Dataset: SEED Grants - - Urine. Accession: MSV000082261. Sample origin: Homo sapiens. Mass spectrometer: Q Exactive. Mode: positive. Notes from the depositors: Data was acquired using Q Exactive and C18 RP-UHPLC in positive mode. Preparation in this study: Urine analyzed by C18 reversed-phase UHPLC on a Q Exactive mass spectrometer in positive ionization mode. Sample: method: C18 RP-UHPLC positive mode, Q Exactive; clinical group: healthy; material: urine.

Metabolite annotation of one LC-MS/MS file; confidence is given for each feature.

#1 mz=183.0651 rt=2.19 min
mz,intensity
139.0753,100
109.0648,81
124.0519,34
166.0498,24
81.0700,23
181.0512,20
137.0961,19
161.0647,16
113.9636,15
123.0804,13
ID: Likely formula C9H10O4 ([M+H]+, ion C9H11O4+).
Possible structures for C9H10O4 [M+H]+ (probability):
- Veratric acid, COc1ccc(C(=O)O)cc1OC 48%
- something else 52%
Peak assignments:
- 139.0753 C8H11O2+ loss of CO2
- 124.0519 C7H8O2+•
- 109.0648 C7H9O+ loss of C2H2O3
- 81.0700 C6H9+

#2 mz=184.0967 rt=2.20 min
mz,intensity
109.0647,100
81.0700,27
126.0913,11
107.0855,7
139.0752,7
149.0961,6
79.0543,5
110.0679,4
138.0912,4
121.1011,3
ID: Likely formula C9H13NO3 ([M+H]+, ion C9H14NO3+). Class: Carboxylic acids and derivatives.
Peak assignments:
- 139.0752 C8H11O2+ loss of CH3NO
- 126.0913 C7H12NO+ loss of C2H2O2
- 109.0647 C7H9O+ loss of C2H5NO2
- 107.0855 C8H11+ loss of CH3NO3
- 81.0700 C6H9+
- 79.0543 C6H7+

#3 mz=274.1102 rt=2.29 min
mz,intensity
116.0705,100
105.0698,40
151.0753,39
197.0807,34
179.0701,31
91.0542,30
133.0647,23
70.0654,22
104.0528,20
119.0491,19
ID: Best ion formula, uncertain: C12H20NO4S+.
Peak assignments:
- 197.0807 C10H13O4+ loss of C2H7NS
- 179.0701 C10H11O3+ loss of C2H9NOS
- 151.0753 C9H11O2+
- 133.0647 C9H9O+
- 119.0491 C8H7O+
- 116.0705 C5H10NO2+
- 105.0698 C8H9+
- 104.0528 C4H10NS+
- 91.0542 C7H7+
- 70.0654 C4H8N+

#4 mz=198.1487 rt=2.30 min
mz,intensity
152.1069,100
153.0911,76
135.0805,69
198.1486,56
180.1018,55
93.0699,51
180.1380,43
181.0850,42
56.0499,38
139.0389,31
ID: Ion formula C11H20NO2+; adduct and structure open.
Peak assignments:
- 198.1486 precursor
- 180.1380 C11H18NO+ loss of H2O
- 153.0911 C9H13O2+ loss of C2H7N
- 152.1069 C9H14NO+ loss of C2H6O
- 135.0805 C9H11O+ loss of C2H9NO
- 93.0699 C7H9+
- 56.0499 C3H6N+

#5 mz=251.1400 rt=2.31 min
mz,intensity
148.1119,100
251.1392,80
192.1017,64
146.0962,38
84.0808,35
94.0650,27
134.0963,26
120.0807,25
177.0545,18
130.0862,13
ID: Ion formula C13H19N2O3+; adduct and structure open.
Peak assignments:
- 251.1392 precursor
- 192.1017 C11H14NO2+ loss of C2H5NO
- 177.0545 C10H9O3+ loss of C3H10N2
- 148.1119 C10H14N+
- 146.0962 C10H12N+
- 134.0963 C9H12N+
- 130.0862 C6H12NO2+
- 120.0807 C8H10N+
- 94.0650 C6H8N+
- 84.0808 C5H10N+

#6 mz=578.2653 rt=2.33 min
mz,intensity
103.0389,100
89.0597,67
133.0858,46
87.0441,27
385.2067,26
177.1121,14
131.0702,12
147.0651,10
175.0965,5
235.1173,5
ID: Likely formula C22H40O16 ([M+NH4]+, ion C22H44NO16+). Class: Organooxygen compounds.
Possible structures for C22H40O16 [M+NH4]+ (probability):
- O=C(COCCOCCOCCOCCOCCOCCOCCO)OC1OC(C(=O)O)C(O)C(O)C1O (in silico) 14%
- something else 86%
Peak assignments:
- 385.2067 C16H33O10+
- 235.1173 C10H19O6+
- 177.1121 C8H17O4+
- 175.0965 C8H15O4+
- 147.0651 C6H11O4+
- 133.0858 C6H13O3+
- 131.0702 C6H11O3+
- 103.0389 C4H7O3+
- 89.0597 C4H9O2+
- 87.0441 C4H7O2+

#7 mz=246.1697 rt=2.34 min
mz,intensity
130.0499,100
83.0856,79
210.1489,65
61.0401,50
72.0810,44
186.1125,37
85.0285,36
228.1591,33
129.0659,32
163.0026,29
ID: Ion formula C12H24NO4+; adduct and structure open.
Peak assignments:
- 228.1591 C12H22NO3+ loss of H2O
- 210.1489 C12H20NO2+ loss of 2 H2O
- 186.1125 C9H16NO3+ loss of C3H8O
- 130.0499 C5H8NO3+
- 85.0285 C4H5O2+
- 83.0856 C6H11+
- 72.0810 C4H10N+

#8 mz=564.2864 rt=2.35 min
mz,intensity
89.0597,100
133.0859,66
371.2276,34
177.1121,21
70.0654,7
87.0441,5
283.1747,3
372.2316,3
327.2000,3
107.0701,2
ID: Likely formula C22H42O15 ([M+NH4]+, ion C22H46NO15+). Class: Organooxygen compounds.
Possible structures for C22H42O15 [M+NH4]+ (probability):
- O=C(O)C1OC(OCCOCCOCCOCCOCCOCCOCCOCCO)C(O)C(O)C1O (in silico) 16%
- something else 84%
Peak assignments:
- 371.2276 C16H35O9+
- 177.1121 C8H17O4+
- 133.0859 C6H13O3+
- 89.0597 C4H9O2+
- 87.0441 C4H7O2+

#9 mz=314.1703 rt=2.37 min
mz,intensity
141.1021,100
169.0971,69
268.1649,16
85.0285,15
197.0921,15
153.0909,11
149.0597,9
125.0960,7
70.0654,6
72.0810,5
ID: Likely formula C14H23N3O5 ([M+H]+, ion C14H24N3O5+). Class: Carboxylic acids and derivatives.
Peak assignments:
- 268.1649 C13H22N3O3+ loss of CH2O2
- 197.0921 C9H13N2O3+
- 169.0971 C8H13N2O2+
- 153.0909 C9H13O2+
- 149.0597 C9H9O2+
- 141.1021 C7H13N2O+
- 125.0960 C8H13O+
- 85.0285 C4H5O2+
- 72.0810 C4H10N+
- 70.0654 C4H8N+

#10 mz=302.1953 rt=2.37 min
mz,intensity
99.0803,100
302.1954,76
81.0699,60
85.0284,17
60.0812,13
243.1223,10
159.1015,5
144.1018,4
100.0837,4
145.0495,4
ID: Likely formula C15H27NO5 ([M+H]+, ion C15H28NO5+).
Possible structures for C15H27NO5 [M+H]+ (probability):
- CC1CCCC(CC(=O)OC(CC(=O)[O-])C[N+](C)(C)C)O1 (in silico) 12%
- CCC1CCC(CC(=O)OC(CC(=O)[O-])C[N+](C)(C)C)O1 (in silico) 3%
- something else 85%
Peak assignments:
- 302.1954 precursor
- 243.1223 C12H19O5+ loss of C3H9N
- 159.1015 C8H15O3+
- 99.0803 C6H11O+
- 85.0284 C4H5O2+
- 81.0699 C6H9+
- 60.0812 C3H10N+

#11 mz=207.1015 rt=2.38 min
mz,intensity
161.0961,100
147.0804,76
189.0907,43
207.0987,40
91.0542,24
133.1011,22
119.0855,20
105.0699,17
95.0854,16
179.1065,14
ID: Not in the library, but it fragments like Terrecyclic Acid (C=C1C(=O)CC2C3CCC(C(=O)O)C12CC3(C)C) offset by -42.0470 = -C3H6. 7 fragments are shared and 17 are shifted. Ion C12H15O3+, neutral C12H14O3. The link is tentative.
Peak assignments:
- 189.0907 C12H13O2+ loss of H2O
- 179.1065 C11H15O2+ loss of CO
- 161.0961 C11H13O+ loss of CH2O2
- 147.0804 C10H11O+ loss of C2H4O2
- 133.1011 C10H13+ loss of C2H2O3
- 119.0855 C9H11+ loss of C3H4O3
- 105.0699 C8H9+
- 95.0854 C7H11+
- 91.0542 C7H7+

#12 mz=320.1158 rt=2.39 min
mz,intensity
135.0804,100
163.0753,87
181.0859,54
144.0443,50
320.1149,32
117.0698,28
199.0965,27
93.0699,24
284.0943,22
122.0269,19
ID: Likely formula C13H21NO6S ([M+H]+, ion C13H22NO6S+). Class: Carboxylic acids and derivatives.
Peak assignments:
- 320.1149 precursor
- 284.0943 C13H18NO4S+ loss of 2 H2O
- 199.0965 C10H15O4+
- 181.0859 C10H13O3+
- 163.0753 C10H11O2+
- 144.0443 C9H6NO+
- 135.0804 C9H11O+
- 122.0269 C3H8NO2S+
- 117.0698 C9H9+
- 93.0699 C7H9+

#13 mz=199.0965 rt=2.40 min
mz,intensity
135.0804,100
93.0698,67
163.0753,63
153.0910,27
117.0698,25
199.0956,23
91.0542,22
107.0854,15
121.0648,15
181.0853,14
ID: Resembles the [M+H]+ spectrum of Alyxialactone (CC1C(O)CC2C(CO)C(=O)OCC12, m/z 201.1121); the precursor differs by -H2. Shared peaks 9, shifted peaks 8. That gives C10H14O4 ([M+H]+). Treat the relationship as a lead only. Possibly an in-source product of 12.
Peak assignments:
- 199.0956 precursor
- 181.0853 C10H13O3+ loss of H2O
- 163.0753 C10H11O2+ loss of 2 H2O
- 153.0910 C9H13O2+ loss of CH2O2
- 135.0804 C9H11O+ loss of CH2O2 + H2O
- 121.0648 C8H9O+ loss of C2H6O3
- 117.0698 C9H9+ loss of CH6O4
- 107.0854 C8H11+ loss of C2H4O4
- 93.0698 C7H9+
- 91.0542 C7H7+

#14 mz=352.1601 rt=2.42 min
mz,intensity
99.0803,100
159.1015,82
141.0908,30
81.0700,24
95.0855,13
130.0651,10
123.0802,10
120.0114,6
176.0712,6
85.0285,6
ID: Likely formula C14H22O9 ([M+NH4]+, ion C14H26NO9+).
Peak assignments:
- 176.0712 C10H10NO2+
- 159.1015 C8H15O3+
- 141.0908 C8H13O2+
- 123.0802 C8H11O+
- 99.0803 C6H11O+
- 95.0855 C7H11+
- 85.0285 C4H5O2+
- 81.0700 C6H9+

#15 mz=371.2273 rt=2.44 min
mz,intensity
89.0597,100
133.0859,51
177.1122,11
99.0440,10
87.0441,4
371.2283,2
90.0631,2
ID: [M+H]+ of C16H34O9: Octaethylene glycol, OCCOCCOCCOCCOCCOCCOCCOCCO. Class: Organooxygen compounds.
Possible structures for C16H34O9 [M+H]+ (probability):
- Octaethylene glycol, OCCOCCOCCOCCOCCOCCOCCOCCO 92%
- something else 8%
Peak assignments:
- 371.2283 precursor
- 177.1122 C8H17O4+
- 133.0859 C6H13O3+
- 99.0440 C5H7O2+
- 89.0597 C4H9O2+

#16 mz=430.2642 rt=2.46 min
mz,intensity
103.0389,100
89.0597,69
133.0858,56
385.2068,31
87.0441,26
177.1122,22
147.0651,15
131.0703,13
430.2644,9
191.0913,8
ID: Likely formula C18H36O10 ([M+NH4]+, ion C18H40NO10+).
Possible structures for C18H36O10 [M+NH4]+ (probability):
- CCOC(=O)COCCOCCOCCOCCOCCOCCOCCO 35%
- COC(=O)CCOCCOCCOCCOCCOCCOCCOCCO 13%
- something else 52%
Peak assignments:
- 430.2644 precursor
- 385.2068 C16H33O10+ loss of C2H7N
- 191.0913 C8H15O5+
- 177.1122 C8H17O4+
- 147.0651 C6H11O4+
- 133.0858 C6H13O3+
- 131.0703 C6H11O3+
- 103.0389 C4H7O3+
- 89.0597 C4H9O2+
- 87.0441 C4H7O2+

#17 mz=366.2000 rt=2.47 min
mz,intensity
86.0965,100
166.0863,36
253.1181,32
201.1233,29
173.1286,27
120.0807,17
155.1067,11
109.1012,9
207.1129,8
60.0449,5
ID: Likely formula C18H27N3O5 ([M+H]+, ion C18H28N3O5+). Class: Polypeptides.
Possible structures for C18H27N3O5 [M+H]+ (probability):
- Ile-Ser-Phe, CCC(C)C(N)C(=O)NC(CO)C(=O)NC(Cc1ccccc1)C(=O)O 50%
- Leu-Ser-Phe, CC(C)CC(N)C(=O)NC(CO)C(=O)NC(Cc1ccccc1)C(=O)O 12%
- something else 38%
Peak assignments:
- 253.1181 C12H17N2O4+
- 207.1129 C11H15N2O2+
- 201.1233 C9H17N2O3+
- 173.1286 C8H17N2O2+
- 166.0863 C9H12NO2+
- 155.1067 C9H15O2+
- 120.0807 C8H10N+
- 109.1012 C8H13+
- 86.0965 C5H12N+
- 60.0449 C2H6NO+

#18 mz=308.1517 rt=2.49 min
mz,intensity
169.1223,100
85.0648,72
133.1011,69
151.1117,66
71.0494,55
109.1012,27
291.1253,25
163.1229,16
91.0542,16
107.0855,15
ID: Ion formula C13H26NO5S+; adduct and structure open. Class: Carboxylic acids and derivatives.
Peak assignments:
- 291.1253 C13H23O5S+ loss of NH3
- 169.1223 C10H17O2+
- 151.1117 C10H15O+
- 133.1011 C10H13+
- 109.1012 C8H13+
- 107.0855 C8H11+
- 91.0542 C7H7+
- 85.0648 C5H9O+
- 71.0494 C4H7O+

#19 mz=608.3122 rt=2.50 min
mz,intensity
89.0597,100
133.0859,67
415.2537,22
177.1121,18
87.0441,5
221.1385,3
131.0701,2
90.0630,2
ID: Likely formula C24H46O16 ([M+NH4]+, ion C24H50NO16+). Class: Organooxygen compounds.
Possible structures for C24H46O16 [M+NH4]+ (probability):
- O=C(O)C1OC(OCCOCCOCCOCCOCCOCCOCCOCCOCCO)C(O)C(O)C1O (in silico) 12%
- something else 88%
Peak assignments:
- 415.2537 C18H39O10+
- 177.1121 C8H17O4+
- 133.0859 C6H13O3+
- 89.0597 C4H9O2+
- 87.0441 C4H7O2+

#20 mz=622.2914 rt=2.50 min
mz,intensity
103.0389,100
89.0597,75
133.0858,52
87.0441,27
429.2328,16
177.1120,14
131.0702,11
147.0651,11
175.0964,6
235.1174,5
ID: Likely formula C24H44O17 ([M+NH4]+, ion C24H48NO17+). Class: Organooxygen compounds.
Possible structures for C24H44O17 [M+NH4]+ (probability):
- O=C(COCCOCCOCCOCCOCCOCCOCCOCCO)OC1OC(C(=O)O)C(O)C(O)C1O (in silico) 14%
- something else 86%
Peak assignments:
- 429.2328 C18H37O11+
- 235.1174 C10H19O6+
- 177.1120 C8H17O4+
- 175.0964 C8H15O4+
- 147.0651 C6H11O4+
- 133.0858 C6H13O3+
- 131.0702 C6H11O3+
- 103.0389 C4H7O3+
- 89.0597 C4H9O2+
- 87.0441 C4H7O2+

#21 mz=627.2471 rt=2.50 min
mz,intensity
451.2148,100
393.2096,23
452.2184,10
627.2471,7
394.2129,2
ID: Likely formula C24H44O17 ([M+Na]+, ion C24H44NaO17+). Class: Organooxygen compounds. Another ion of the same compound would help confirm this.
Peak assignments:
- 627.2471 precursor
- 451.2148 C18H36NaO11+
- 393.2096 C16H34NaO9+

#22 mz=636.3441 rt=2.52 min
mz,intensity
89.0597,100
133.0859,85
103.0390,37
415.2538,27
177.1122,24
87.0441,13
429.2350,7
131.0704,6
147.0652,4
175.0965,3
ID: Likely formula C26H50O16 ([M+NH4]+, ion C26H54NO16+). Class: Carboxylic acids and derivatives.
Possible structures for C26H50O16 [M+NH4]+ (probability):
- O=C(COCCOCC(=O)OCCOCCOCCOCCOCCO)OCCOCCOCCOCCOCCO (in silico) 9%
- O=C(COCCOCCOCCOCCOCCO)OCCOC(=O)COCCOCCOCCOCCOCCO (in silico) 3%
- something else 88%
Peak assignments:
- 415.2538 C18H39O10+
- 177.1122 C8H17O4+
- 147.0652 C6H11O4+
- 133.0859 C6H13O3+
- 131.0704 C6H11O3+
- 103.0390 C4H7O3+
- 89.0597 C4H9O2+
- 87.0441 C4H7O2+

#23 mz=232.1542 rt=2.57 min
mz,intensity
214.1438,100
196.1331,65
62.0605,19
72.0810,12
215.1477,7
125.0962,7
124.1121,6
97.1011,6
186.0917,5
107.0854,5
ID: Ion formula C11H22NO4+; adduct and structure open.
Peak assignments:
- 214.1438 C11H20NO3+ loss of H2O
- 196.1331 C11H18NO2+ loss of 2 H2O
- 125.0962 C8H13O+
- 124.1121 C8H14N+
- 107.0854 C8H11+
- 97.1011 C7H13+
- 72.0810 C4H10N+
- 62.0605 C2H8NO+

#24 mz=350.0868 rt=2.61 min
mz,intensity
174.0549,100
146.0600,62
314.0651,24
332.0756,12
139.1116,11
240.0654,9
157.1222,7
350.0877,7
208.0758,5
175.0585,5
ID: Likely formula C16H15NO8 ([M+H]+, ion C16H16NO8+).
Peak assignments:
- 350.0877 precursor
- 332.0756 C16H14NO7+ loss of H2O
- 314.0651 C16H12NO6+ loss of 2 H2O
- 240.0654 C14H10NO3+
- 208.0758 C14H10NO+
- 174.0549 C10H8NO2+
- 146.0600 C9H8NO+

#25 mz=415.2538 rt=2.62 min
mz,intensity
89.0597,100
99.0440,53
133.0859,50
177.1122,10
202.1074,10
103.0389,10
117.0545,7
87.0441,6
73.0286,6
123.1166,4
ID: [M+H]+ of C18H38O10: Nonaethylene glycol, OCCOCCOCCOCCOCCOCCOCCOCCOCCO. Class: Organooxygen compounds.
Possible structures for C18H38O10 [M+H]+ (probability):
- Nonaethylene glycol, OCCOCCOCCOCCOCCOCCOCCOCCOCCO 91%
- something else 9%
Peak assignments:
- 177.1122 C8H17O4+
- 133.0859 C6H13O3+
- 117.0545 C5H9O3+
- 103.0389 C4H7O3+
- 99.0440 C5H7O2+
- 89.0597 C4H9O2+
- 87.0441 C4H7O2+
- 73.0286 C3H5O2+

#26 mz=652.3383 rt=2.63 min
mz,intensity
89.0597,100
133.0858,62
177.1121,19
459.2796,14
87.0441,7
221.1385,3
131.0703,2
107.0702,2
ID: Likely formula C26H50O17 ([M+NH4]+, ion C26H54NO17+). Class: Organooxygen compounds.
Possible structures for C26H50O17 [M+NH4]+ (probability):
- O=C(O)C1OC(OCCOCCOCCOCCOCCOCCOCCOCCOCCOCCO)C(O)C(O)C1O (in silico) 15%
- something else 85%
Peak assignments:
- 459.2796 C20H43O11+
- 177.1121 C8H17O4+
- 133.0858 C6H13O3+
- 89.0597 C4H9O2+
- 87.0441 C4H7O2+

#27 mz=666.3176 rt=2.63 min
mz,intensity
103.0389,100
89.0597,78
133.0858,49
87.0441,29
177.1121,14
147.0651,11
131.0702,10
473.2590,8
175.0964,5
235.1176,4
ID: Likely formula C26H48O18 ([M+NH4]+, ion C26H52NO18+). Class: Organooxygen compounds.
Possible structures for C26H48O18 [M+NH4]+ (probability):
- O=C(COCCOCCOCCOCCOCCOCCOCCOCCOCCO)OC1OC(C(=O)O)C(O)C(O)C1O (in silico) 9%
- O=C(O)COCCOCCOCCOCCOCCOCCOCCOCCOCCOC1OC(C(=O)O)C(O)C(O)C1O (in silico) 4%
- something else 87%
Peak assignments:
- 473.2590 C20H41O12+
- 235.1176 C10H19O6+
- 177.1121 C8H17O4+
- 175.0964 C8H15O4+
- 147.0651 C6H11O4+
- 133.0858 C6H13O3+
- 131.0702 C6H11O3+
- 103.0389 C4H7O3+
- 89.0597 C4H9O2+
- 87.0441 C4H7O2+

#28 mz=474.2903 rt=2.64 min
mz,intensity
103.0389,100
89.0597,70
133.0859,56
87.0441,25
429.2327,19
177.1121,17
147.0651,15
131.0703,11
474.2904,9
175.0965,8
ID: Likely formula C20H40O11 ([M+NH4]+, ion C20H44NO11+).
Possible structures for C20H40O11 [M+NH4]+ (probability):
- CCOC(=O)COCCOCCOCCOCCOCCOCCOCCOCCO (in silico) 19%
- something else 81%
Peak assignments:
- 474.2904 precursor
- 429.2327 C18H37O11+ loss of C2H7N
- 177.1121 C8H17O4+
- 175.0965 C8H15O4+
- 147.0651 C6H11O4+
- 133.0859 C6H13O3+
- 131.0703 C6H11O3+
- 103.0389 C4H7O3+
- 89.0597 C4H9O2+
- 87.0441 C4H7O2+

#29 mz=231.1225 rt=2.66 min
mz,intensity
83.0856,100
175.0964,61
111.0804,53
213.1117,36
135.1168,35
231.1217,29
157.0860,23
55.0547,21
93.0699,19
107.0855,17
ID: Likely formula C11H18O5 ([M+H]+, ion C11H19O5+).
Possible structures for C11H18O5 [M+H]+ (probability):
- 8-(oxiran-2-ylmethoxy)-8-oxooctanoic acid, O=C(O)CCCCCCC(=O)OCC1CO1 28%
- something else 72%
Peak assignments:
- 231.1217 precursor
- 213.1117 C11H17O4+ loss of H2O
- 175.0964 C8H15O4+ loss of C3H4O
- 157.0860 C8H13O3+ loss of C3H6O2
- 135.1168 C10H15+ loss of CH4O5
- 111.0804 C7H11O+
- 107.0855 C8H11+
- 93.0699 C7H9+
- 83.0856 C6H11+
- 55.0547 C4H7+

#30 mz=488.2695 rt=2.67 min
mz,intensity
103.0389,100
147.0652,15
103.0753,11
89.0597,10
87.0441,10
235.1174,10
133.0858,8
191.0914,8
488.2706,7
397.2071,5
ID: Likely formula C20H38O12 ([M+NH4]+, ion C20H42NO12+). Class: Carboxylic acids and derivatives.
Possible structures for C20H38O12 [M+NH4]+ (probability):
- CCOC(=O)COCCOCCOCCOCCOCCOCCOCCOCC(=O)O (in silico) 15%
- COC(=O)CCOCCOCCOCCOCCOCCOCCOCCOCC(=O)O 13%
- COC(=O)COCCOCCOCCOCCOCCOCCOCCOCC(=O)OC 4%
- CC(=O)OCCOCCOCCOCCOCCOCCOCCOCCOCC(=O)O 3%
- something else 65%
Peak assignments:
- 488.2706 precursor
- 397.2071 C17H33O10+ loss of C3H9NO2
- 235.1174 C10H19O6+
- 191.0914 C8H15O5+
- 147.0652 C6H11O4+
- 133.0858 C6H13O3+
- 103.0753 C5H11O2+
- 103.0389 C4H7O3+
- 89.0597 C4H9O2+
- 87.0441 C4H7O2+

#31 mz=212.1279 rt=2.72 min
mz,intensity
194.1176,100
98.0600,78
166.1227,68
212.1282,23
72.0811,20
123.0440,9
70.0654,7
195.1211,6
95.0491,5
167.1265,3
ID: Likely formula C11H17NO3 ([M+H]+, ion C11H18NO3+).
Peak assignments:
- 212.1282 precursor
- 194.1176 C11H16NO2+ loss of H2O
- 166.1227 C10H16NO+ loss of CH2O2
- 123.0440 C7H7O2+ loss of C4H11NO
- 98.0600 C5H8NO+
- 95.0491 C6H7O+
- 72.0811 C4H10N+
- 70.0654 C4H8N+

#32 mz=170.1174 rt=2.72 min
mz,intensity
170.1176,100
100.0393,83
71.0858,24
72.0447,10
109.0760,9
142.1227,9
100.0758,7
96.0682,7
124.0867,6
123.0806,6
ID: Ion formula C9H16NO2+; adduct and structure open.
Peak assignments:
- 170.1176 precursor
- 142.1227 C8H16NO+ loss of CO
- 123.0806 C8H11O+ loss of CH5NO
- 100.0758 C5H10NO+ loss of C4H6O
- 100.0393 C4H6NO2+ loss of C5H10
- 72.0447 C3H6NO+ loss of C6H10O
- 71.0858 C5H11+ loss of C4H5NO2

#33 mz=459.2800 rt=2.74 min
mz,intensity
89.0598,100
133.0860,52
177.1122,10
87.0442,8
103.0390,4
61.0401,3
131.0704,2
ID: [M+H]+ of C20H42O11: decaethylene glycol, OCCOCCOCCOCCOCCOCCOCCOCCOCCOCCO. Class: Organooxygen compounds.
Possible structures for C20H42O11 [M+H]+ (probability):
- decaethylene glycol, OCCOCCOCCOCCOCCOCCOCCOCCOCCOCCO 91%
- something else 9%
Peak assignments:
- 177.1122 C8H17O4+
- 133.0860 C6H13O3+
- 89.0598 C4H9O2+
- 87.0442 C4H7O2+

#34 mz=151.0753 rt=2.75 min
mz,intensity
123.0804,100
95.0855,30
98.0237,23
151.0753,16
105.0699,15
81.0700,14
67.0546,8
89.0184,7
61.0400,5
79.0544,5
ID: Ion formula C9H11O2+; adduct and structure open.
Peak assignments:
- 151.0753 precursor
- 123.0804 C8H11O+ loss of CO
- 105.0699 C8H9+ loss of CH2O2
- 95.0855 C7H11+ loss of C2O2
- 81.0700 C6H9+ loss of C3H2O2
- 79.0544 C6H7+ loss of C3H4O2
- 67.0546 C5H7+ loss of C4H4O2

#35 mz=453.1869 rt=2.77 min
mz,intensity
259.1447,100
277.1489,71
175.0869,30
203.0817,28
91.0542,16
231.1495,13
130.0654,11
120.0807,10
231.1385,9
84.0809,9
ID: Likely formula C21H28N2O9 ([M+H]+, ion C21H29N2O9+). Class: Organooxygen compounds.
Peak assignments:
- 259.1447 C15H19N2O2+
- 231.1495 C14H19N2O+
- 231.1385 C15H19O2+
- 203.0817 C11H11N2O2+
- 175.0869 C10H11N2O+
- 130.0654 C9H8N+
- 120.0807 C8H10N+
- 91.0542 C7H7+
- 84.0809 C5H10N+

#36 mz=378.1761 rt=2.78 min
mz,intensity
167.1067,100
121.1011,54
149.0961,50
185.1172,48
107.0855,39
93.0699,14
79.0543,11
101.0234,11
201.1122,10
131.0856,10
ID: Ion formula C16H28NO9+; adduct and structure open.
Peak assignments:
- 201.1122 C10H17O4+
- 185.1172 C10H17O3+
- 167.1067 C10H15O2+
- 149.0961 C10H13O+
- 131.0856 C10H11+
- 121.1011 C9H13+
- 107.0855 C8H11+
- 101.0234 C4H5O3+
- 93.0699 C7H9+
- 79.0543 C6H7+

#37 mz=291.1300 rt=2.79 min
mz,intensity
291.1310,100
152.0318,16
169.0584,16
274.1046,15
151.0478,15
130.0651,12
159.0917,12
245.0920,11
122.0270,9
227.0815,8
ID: Likely formula C13H20N2O4 ([M+Na]+, ion C13H20N2NaO4+). Class: Carboxylic acids and derivatives.
Peak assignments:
- 291.1310 precursor
- 274.1046 C13H17NNaO4+ loss of NH3
- 169.0584 C5H10N2NaO3+
- 159.0917 C10H11N2+
- 152.0318 C5H7NNaO3+
- 151.0478 C5H8N2NaO2+
- 130.0651 C9H8N+

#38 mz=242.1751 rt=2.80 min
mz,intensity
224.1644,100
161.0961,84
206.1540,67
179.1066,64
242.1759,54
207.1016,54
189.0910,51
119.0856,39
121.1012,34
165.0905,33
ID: Ion formula C13H24NO3+; adduct and structure open.
Peak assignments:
- 242.1759 precursor
- 224.1644 C13H22NO2+ loss of H2O
- 206.1540 C13H20NO+ loss of 2 H2O
- 179.1066 C11H15O2+ loss of C2H9NO
- 165.0905 C10H13O2+ loss of C3H11NO
- 161.0961 C11H13O+ loss of C2H11NO2
- 121.1012 C9H13+
- 119.0856 C9H11+
